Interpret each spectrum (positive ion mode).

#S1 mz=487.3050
107.0863 (38) <C8H11+> / 109.1007 (50) <C8H13+> / 131.0850 (50) <C10H11+> / 133.1006 (81) / 135.1173 (34) / 137.1326 (34) <C10H17+> / 143.0858 (40) <C11H11+> / 145.1000 (48) / 155.1435 (100) <C10H19O+> / 157.1011 (44) <C12H13+> / 159.1172 (46) <C12H15+> / 171.1174 (41) <C13H15+> / 175.1128 (33) / 181.1000 (37) <C14H13+> / 185.1322 (58) <C14H17+> / 187.1471 (43) <C14H19+> / 189.1276 (32) <C13H17O+> / 199.1103 (35) / 199.1463 (39) / 269.1535 (33) <C18H21O2+> / 287.2360 (52) <C20H31O+> / 423.2864 (71)
ID: The ion is C29H43O6+. Estimated probability 0.97. Eluted at 4.8 min.

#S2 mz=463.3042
95.0858 (14) <C7H11+> / 105.0698 (24) <C8H9+> / 107.0853 (23) <C8H11+> / 109.1007 (27) <C8H13+> / 119.0847 (31) <C9H11+> / 123.1171 (18) <C9H15+> / 133.1011 (100) / 135.1177 (23) / 137.1337 (12) / 145.1006 (16) / 147.1164 (26) / 149.1324 (12) <C11H17+> / 161.1331 (35) <C12H17+> / 171.1144 (14) / 175.1478 (25) <C13H19+> / 189.1639 (84) <C14H21+> / 190.1663 (22) / 191.1026 (13) / 203.1786 (16) <C15H23+> / 273.2570 (94) <C20H33+> / 277.1426 (15) <C16H21O4+> / 417.2980 (18) <C26H41O4+>
ID: The ion is C27H43O6+. Estimated probability 0.99. Eluted at 5.3 min.

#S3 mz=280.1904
137.0951 (2) / 150.0911 (5) <C9H12NO+> / 152.1070 (5) <C9H14NO+> / 194.0804 (3) / 195.0891 (11) <C10H13NO3+•> / 224.1276 (100) <C12H18NO3+> / 225.1312 (15) / 280.1906 (48) <C16H26NO3+ precursor>
ID: C16H26NO3+; most likely C16H25NO3 as [M+H]+. No structure assigned. Estimated probability 0.97. Eluted at 6.0 min.

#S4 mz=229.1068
95.0858 (26) <C7H11+> / 99.0450 (88) / 105.0702 (25) <C8H9+> / 107.0875 (17) / 109.0616 (20) / 109.1037 (16) / 111.0801 (27) <C7H11O+> / 119.0852 (44) <C9H11+> / 121.0638 (20) <C8H9O+> / 121.1024 (17) / 123.0809 (88) <C8H11O+> / 127.0761 (17) <C7H11O2+> / 135.0838 (16) / 137.0952 (24) <C9H13O+> / 141.0903 (59) <C8H13O2+> / 147.0809 (26) <C10H11O+> / 151.0745 (100) <C9H11O2+> / 152.0773 (20) / 165.0901 (41) <C10H13O2+> / 169.0849 (86) <C9H13O3+> / 183.1003 (60) / 193.0851 (48) <C11H13O3+>
ID: C11H17O5+; most likely C11H16O5 as [M+H]+. No structure assigned. Estimated probability 0.97. Eluted at 2.7 min.

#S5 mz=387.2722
178.1197 (23) <C9H17NNaO+> / 179.1264 (3) / 205.1305 (100) <C10H18N2NaO+> / 206.1335 (11)
ID: The ion is C20H36N4NaO2+. Estimated probability 0.98. Eluted at 3.5 min.

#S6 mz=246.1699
98.0611 (9) / 105.0716 (10) / 107.0866 (18) / 119.0848 (15) <C9H11+> / 121.1004 (9) / 123.0813 (13) / 125.0598 (13) <C7H9O2+> / 135.1192 (12) / 141.0685 (9) / 145.1009 (23) / 147.1189 (9) / 157.1023 (12) / 159.0802 (8) / 161.0950 (11) <C11H13O+> / 163.1113 (9) <C11H15O+> / 165.0910 (11) <C10H13O2+> / 166.0977 (9) / 168.1375 (100) <C10H18NO+> / 173.0943 (12) / 186.1465 (33) / 202.0522 (8) / 234.0426 (11)
ID: The ion is C12H24NO4+. Estimated probability 0.92. Eluted at 2.9 min.

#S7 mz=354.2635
109.1018 (10) <C8H13+> / 119.0847 (4) <C9H11+> / 136.1120 (16) <C9H14N+> / 137.0952 (9) <C9H13O+> / 147.0814 (7) / 154.1210 (13) / 164.1055 (9) / 165.0916 (16) <C10H13O2+> / 178.1214 (5) / 182.1174 (95) <C10H16NO2+> / 183.1030 (12) / 183.1191 (14) / 196.1343 (8) / 200.1277 (100) <C10H18NO3+> / 201.1320 (10) / 206.1152 (6) / 224.1288 (14) <C12H18NO3+> / 225.1324 (5) / 242.1401 (7) / 294.2434 (7) <C18H32NO2+> / 312.2544 (30) <C18H34NO3+> / 313.2551 (7)
ID: The ion is C20H36NO4+. Estimated probability 1.00. Eluted at 6.1 min.

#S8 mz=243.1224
95.0505 (23) / 105.0699 (30) <C8H9+> / 107.0875 (24) / 109.0644 (29) <C7H9O+> / 109.1009 (32) <C8H13+> / 119.0858 (72) <C9H11+> / 123.0431 (37) <C7H7O2+> / 133.1033 (44) / 143.0866 (19) / 147.0809 (39) <C10H11O+> / 148.0850 (19) / 149.0974 (22) / 149.1298 (20) / 151.1114 (37) <C10H15O+> / 161.0956 (100) <C11H13O+> / 163.1097 (31) / 163.1491 (24) / 179.1064 (62) <C11H15O2+> / 189.0890 (22) / 197.1161 (31) <C11H17O3+> / 207.1024 (38) <C12H15O3+> / 208.1041 (20)
ID: The ion is C12H19O5+. Estimated probability 0.98. Eluted at 3.0 min.

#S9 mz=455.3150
105.0699 (56) <C8H9+> / 109.0650 (58) <C7H9O+> / 109.1005 (58) <C8H13+> / 119.0842 (57) / 121.1007 (54) / 133.0993 (74) / 135.0425 (82) / 135.1161 (67) / 137.0594 (54) <C8H9O2+> / 145.0996 (92) / 147.1167 (100) / 149.1323 (38) <C11H17+> / 161.1320 (87) <C12H17+> / 173.1306 (67) / 175.1468 (78) / 177.1636 (50) <C13H21+> / 185.1311 (47) / 189.1633 (88) <C14H21+> / 199.1468 (50) / 269.1546 (39) <C18H21O2+> / 434.3413 (64) / 435.3373 (46)
ID: The ion is C29H43O4+. Estimated probability 0.97. Eluted at 5.4 min.

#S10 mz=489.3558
107.0856 (7) <C8H11+> / 109.1010 (6) <C8H13+> / 119.0856 (9) <C9H11+> / 121.1006 (17) / 123.1167 (7) <C9H15+> / 133.1011 (9) / 135.1167 (13) / 145.1005 (10) / 147.1158 (8) / 159.1165 (8) <C12H15+> / 161.0968 (8) <C11H13O+> / 161.1332 (10) <C12H17+> / 173.1331 (9) <C13H17+> / 175.1483 (12) <C13H19+> / 177.1626 (7) / 187.1485 (19) <C14H19+> / 189.1263 (7) <C13H17O+> / 205.1579 (11) <C14H21O+> / 223.1681 (7) <C14H23O2+> / 247.1693 (8) <C16H23O2+> / 471.3490 (8) <C30H47O4+> / 489.3559 (100) <C30H49O5+ precursor>
ID: The ion is C30H49O5+. Estimated probability 0.99. Eluted at 4.1 min.

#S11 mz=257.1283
169.0874 (14) / 184.0761 (18) <C12H10NO+> / 184.1099 (16) / 185.1069 (17) <C12H13N2+> / 186.1145 (52) <C12H14N2+•> / 187.0936 (16) / 199.0866 (26) <C12H11N2O+> / 200.0943 (39) <C12H12N2O+•> / 201.0963 (17) / 201.1354 (38) / 212.1085 (38) / 213.0627 (19) / 213.1025 (17) <C13H13N2O+> / 214.1097 (54) <C13H14N2O+•> / 227.0819 (37) <C13H11N2O2+> / 228.0877 (17) / 229.0942 (22) / 229.1332 (100) <C14H17N2O+> / 230.1336 (14) / 241.0966 (35) <C14H13N2O2+> / 242.1033 (37) / 257.1296 (23) <C15H17N2O2+ precursor>
ID: The ion is C15H17N2O2+. Estimated probability 1.00. Eluted at 4.2 min.

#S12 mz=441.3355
95.0851 (13) <C7H11+> / 107.0847 (15) <C8H11+> / 109.1020 (11) <C8H13+> / 121.0994 (12) / 133.1009 (13) / 145.1005 (12) / 161.0952 (11) <C11H13O+> / 161.1333 (12) / 183.1191 (13) / 189.0905 (16) <C12H13O2+> / 197.1325 (32) <C15H17+> / 199.1479 (11) <C15H19+> / 223.1465 (12) / 255.1731 (20) <C18H23O+> / 265.1583 (19) / 269.1524 (35) <C18H21O2+> / 283.1697 (100) <C19H23O2+> / 284.1730 (18) / 285.1841 (12) <C19H25O2+> / 301.1812 (13) / 395.3286 (13) <C28H43O+> / 423.3272 (27) <C29H43O2+>
ID: The ion is C29H45O3+. Estimated probability 0.99. Eluted at 4.7 min.

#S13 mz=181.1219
97.0630 (5) / 103.0542 (7) <C8H7+> / 105.0701 (66) <C8H9+> / 106.0760 (20) / 107.0860 (15) <C8H11+> / 119.0848 (15) <C9H11+> / 120.0908 (3) / 121.1007 (100) / 122.1047 (14) / 123.0794 (8) <C8H11O+> / 125.0638 (2) / 133.0767 (8) / 134.0768 (2) / 135.1164 (4)
ID: The ion is C11H17O2+. Estimated probability 0.99. Eluted at 2.6 min.

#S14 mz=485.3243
161.0952 (5) <C11H13O+> / 173.1335 (8) / 175.1103 (6) / 175.1475 (6) <C13H19+> / 187.1479 (7) <C14H19+> / 189.1659 (5) / 199.1473 (5) <C15H19+> / 203.1055 (8) <C13H15O2+> / 203.1433 (6) <C14H19O+> / 205.1585 (4) <C14H21O+> / 215.1431 (5) <C15H19O+> / 215.1776 (5) / 227.1414 (6) / 233.1497 (5) / 423.2881 (6) <C28H39O3+> / 449.3044 (5) <C30H41O3+> / 455.3145 (6) <C29H43O4+> / 467.3138 (17) <C30H43O4+> / 468.3190 (5) / 469.3060 (5) / 483.3029 (6) / 485.3234 (100) <C30H45O5+ precursor>
ID: The ion is C30H45O5+. Estimated probability 0.94. Eluted at 5.5 min.

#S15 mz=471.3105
95.0867 (52) / 107.0844 (42) / 109.1016 (59) <C8H13+> / 119.0851 (42) <C9H11+> / 121.1012 (50) / 123.1158 (42) <C9H15+> / 133.1009 (65) / 135.1165 (55) / 137.1319 (40) <C10H17+> / 147.1159 (43) / 149.1341 (43) / 159.1174 (39) <C12H15+> / 161.0969 (43) <C11H13O+> / 161.1320 (61) <C12H17+> / 173.1321 (62) <C13H17+> / 185.1323 (36) <C14H17+> / 187.1475 (52) <C14H19+> / 189.1635 (100) <C14H21+> / 201.1647 (45) / 203.1796 (35) <C15H23+> / 215.1414 (47) / 437.3400 (67)
ID: The ion is C29H43O5+. Estimated probability 1.00. Eluted at 5.7 min.

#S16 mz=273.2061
95.0860 (41) <C7H11+> / 105.0704 (11) <C8H9+> / 109.0629 (13) / 109.1012 (50) <C8H13+> / 121.1009 (69) / 123.1183 (23) / 133.1011 (21) / 135.1158 (30) / 137.1327 (14) <C10H17+> / 145.1003 (18) / 157.1010 (12) <C12H13+> / 159.1188 (12) / 173.0909 (17) / 175.1469 (18) / 177.1638 (100) <C13H21+> / 178.1650 (24) / 181.1239 (11) / 187.1132 (12) / 201.1639 (21) <C15H21+> / 202.1632 (14) / 219.1735 (20) <C15H23O+> / 237.1859 (13) <C15H25O2+>
ID: C15H29O4+; most likely C15H28O4 as [M+H]+. No structure assigned. Estimated probability 0.93. Eluted at 3.3 min.

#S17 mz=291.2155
95.0869 (28) / 105.0697 (14) <C8H9+> / 107.0860 (22) <C8H11+> / 109.1014 (28) <C8H13+> / 119.0862 (12) <C9H11+> / 121.1006 (67) / 133.1013 (10) / 135.1154 (26) / 137.1326 (29) <C10H17+> / 145.1001 (15) / 159.1176 (18) <C12H15+> / 163.1128 (19) / 173.1318 (9) <C13H17+> / 175.1461 (24) / 177.1248 (8) / 177.1627 (100) <C13H21+> / 178.1671 (15) / 181.1220 (19) / 201.1630 (43) <C15H21+> / 202.1690 (8) / 219.1732 (30) <C15H23O+> / 237.1858 (23) <C15H25O2+>
ID: C15H31O5+; most likely C15H30O5 as [M+H]+. No structure assigned. Estimated probability 0.96. Eluted at 3.3 min.

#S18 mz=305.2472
95.0866 (72) / 105.0688 (42) / 107.0860 (100) <C8H11+> / 119.0864 (29) <C9H11+> / 121.1011 (65) / 123.1173 (42) <C9H15+> / 133.1011 (67) / 135.1164 (64) / 145.1036 (28) / 147.1168 (58) / 149.1335 (44) / 157.1013 (31) <C12H13+> / 159.1178 (51) / 161.0942 (33) / 161.1323 (60) <C12H17+> / 163.1126 (39) <C11H15O+> / 163.1460 (50) / 175.1483 (87) <C13H19+> / 189.1652 (48) / 245.2245 (72) / 249.1869 (41) / 305.2464 (31) <C20H33O2+ precursor>
ID: The ion is C20H33O2+. Estimated probability 1.00. Eluted at 3.6 min.

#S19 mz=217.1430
97.0657 (4) / 103.0528 (4) / 105.0694 (22) <C8H9+> / 106.0724 (3) / 107.0849 (12) <C8H11+> / 108.0887 (2) / 119.0846 (6) <C9H11+> / 120.0929 (2) / 121.1001 (100) / 122.1036 (15) / 123.0782 (2) / 133.0739 (6) / 133.1019 (4) / 135.1160 (8) / 163.1084 (2) / 173.0694 (3) / 181.1222 (7) <C11H17O2+> / 182.1272 (2) / 201.0612 (3)
ID: The ion is C11H21O4+. Another ion of the same compound would help confirm this. Estimated probability 0.98. Eluted at 2.5 min.

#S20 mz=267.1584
105.0684 (23) / 107.0889 (39) / 119.0868 (31) / 121.1008 (40) / 123.0811 (25) <C8H11O+> / 125.0597 (33) <C7H9O2+> / 131.0851 (24) <C10H11+> / 135.0772 (25) / 135.1145 (22) / 145.0998 (56) / 146.1049 (22) / 147.0803 (31) <C10H11O+> / 147.1157 (46) / 149.0950 (100) <C10H13O+> / 161.0955 (27) <C11H13O+> / 162.0957 (22) / 187.1108 (26) <C13H15O+> / 189.1277 (33) <C13H17O+> / 191.1057 (37) <C12H15O2+> / 192.1123 (31) / 209.1171 (65) <C12H17O3+> / 267.1605 (25) <C15H23O4+ precursor>
ID: The ion is C15H23O4+. Estimated probability 0.99. Eluted at 3.2 min.

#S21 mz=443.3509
107.0859 (34) <C8H11+> / 109.1020 (45) <C8H13+> / 121.1009 (39) / 133.1010 (55) / 135.1168 (34) / 147.1172 (38) / 149.1328 (34) <C11H17+> / 157.1018 (33) <C12H13+> / 159.1164 (33) <C12H15+> / 161.0951 (27) <C11H13O+> / 173.0969 (32) <C12H13O+> / 173.1317 (28) <C13H17+> / 175.1116 (84) <C12H15O+> / 191.1058 (59) <C12H15O2+> / 215.1427 (29) <C15H19O+> / 269.1887 (28) <C19H25O+> / 285.1852 (44) <C19H25O2+> / 287.2006 (50) <C19H27O2+> / 381.3137 (29) <C27H41O+> / 399.3257 (100) <C27H43O2+> / 425.3416 (31) <C29H45O2+> / 443.3523 (37) <C29H47O3+ precursor>
ID: The ion is C29H47O3+. Class: Steroids and steroid derivatives. Estimated probability 1.00. Eluted at 5.7 min.

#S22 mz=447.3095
95.0863 (28) <C7H11+> / 107.0847 (31) <C8H11+> / 109.1019 (63) <C8H13+> / 121.1016 (43) / 123.1162 (44) <C9H15+> / 133.1008 (49) / 135.1162 (33) / 137.1319 (39) <C10H17+> / 147.1160 (51) / 161.1312 (43) / 175.1470 (43) <C13H19+> / 185.1308 (32) / 199.1485 (55) <C15H19+> / 215.1430 (31) <C15H19O+> / 217.1214 (32) <C14H17O2+> / 217.1568 (33) / 235.1689 (43) <C15H23O2+> / 243.1380 (29) <C16H19O2+> / 245.1536 (38) <C16H21O2+> / 373.3095 (34) <C25H41O2+> / 383.2945 (100) <C26H39O2+> / 384.2948 (41)
ID: The ion is C27H43O5+. Estimated probability 0.96. Eluted at 5.2 min.

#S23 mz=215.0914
98.0732 (7) / 103.0526 (11) / 105.0707 (100) <C8H9+> / 107.0863 (17) <C8H11+> / 109.0671 (44) / 111.0799 (9) <C7H11O+> / 113.0595 (12) <C6H9O2+> / 115.0536 (10) <C9H7+> / 119.0855 (10) <C9H11+> / 123.0806 (39) <C8H11O+> / 133.1039 (12) / 135.0804 (15) <C9H11O+> / 137.0596 (30) <C8H9O2+> / 138.0601 (9) / 139.0805 (12) / 141.0731 (7) / 147.0846 (8) / 151.0765 (9) / 153.0937 (11) / 155.0710 (12) <C8H11O3+> / 181.0883 (12) / 199.0643 (8)
ID: The ion is C10H15O5+. Estimated probability 0.95. Eluted at 1.4 min.

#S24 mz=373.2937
95.0870 (67) / 105.0707 (28) <C8H9+> / 107.0853 (62) <C8H11+> / 109.1002 (75) <C8H13+> / 119.0860 (26) <C9H11+> / 121.1002 (39) / 123.1173 (69) <C9H15+> / 135.0790 (26) / 135.1172 (100) / 137.0952 (29) <C9H13O+> / 137.1322 (50) <C10H17+> / 149.1326 (92) <C11H17+> / 163.1488 (61) <C12H19+> / 177.1260 (31) / 177.1638 (49) <C13H21+> / 181.1195 (29) / 195.1364 (35) / 205.1951 (30) <C15H25+> / 209.1526 (29) / 215.1779 (27) / 263.2003 (33) / 319.2619 (94) <C21H35O2+>
ID: C21H41O5+; most likely C21H40O5 as [M+H]+. No structure assigned. Estimated probability 0.93. Eluted at 4.1 min.

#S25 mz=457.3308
95.0869 (57) / 107.0865 (37) / 109.1016 (29) <C8H13+> / 119.0851 (26) <C9H11+> / 121.1031 (73) / 123.1183 (30) / 133.0999 (62) / 135.1150 (42) / 143.0831 (26) / 145.0998 (37) / 147.1161 (42) / 149.1288 (35) / 157.1013 (38) <C12H13+> / 159.1164 (46) <C12H15+> / 163.1475 (36) <C12H19+> / 173.1329 (42) <C13H17+> / 175.1468 (36) / 187.1475 (29) <C14H19+> / 189.1284 (26) / 189.1643 (100) <C14H21+> / 201.1628 (47) <C15H21+> / 203.1765 (52)
ID: The ion is C29H45O4+. Estimated probability 0.99. Eluted at 5.9 min.

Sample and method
Organism or sample type: Atta texana
Mass spectrometer: maXis
Study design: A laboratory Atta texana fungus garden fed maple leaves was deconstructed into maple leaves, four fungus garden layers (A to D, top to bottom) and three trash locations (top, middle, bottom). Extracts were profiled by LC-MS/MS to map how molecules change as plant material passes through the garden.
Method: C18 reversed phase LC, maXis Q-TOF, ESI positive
Extract: dichloromethane-methanol (2:1)
Material: fungus garden
Setting: fungus garden layer C
Study: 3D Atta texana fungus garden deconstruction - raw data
Keywords: Atta texana, Fungus-growing Atta texana
MassIVE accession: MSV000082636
